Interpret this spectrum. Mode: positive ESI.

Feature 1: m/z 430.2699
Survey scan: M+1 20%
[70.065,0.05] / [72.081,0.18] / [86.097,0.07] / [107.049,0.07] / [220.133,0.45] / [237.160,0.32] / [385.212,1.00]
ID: Level 4: C24H35N3O4 | [M+H]+. Eluted at 567 s. Energy setting: 30.
Peak formulas, by exact mass: 385.212 C22H29N2O4+ (loss of C2H7N) | 237.160 C13H21N2O2+ (loss of C11H15NO2) | 220.133 C13H18NO2+ | 107.049 C7H7O+ | 86.097 C5H12N+ | 72.081 C4H10N+ | 70.065 C4H8N+

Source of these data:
Mass spectrometer: Thermo Q Exactive Orbitrap
Run type: pooled QC
Sample: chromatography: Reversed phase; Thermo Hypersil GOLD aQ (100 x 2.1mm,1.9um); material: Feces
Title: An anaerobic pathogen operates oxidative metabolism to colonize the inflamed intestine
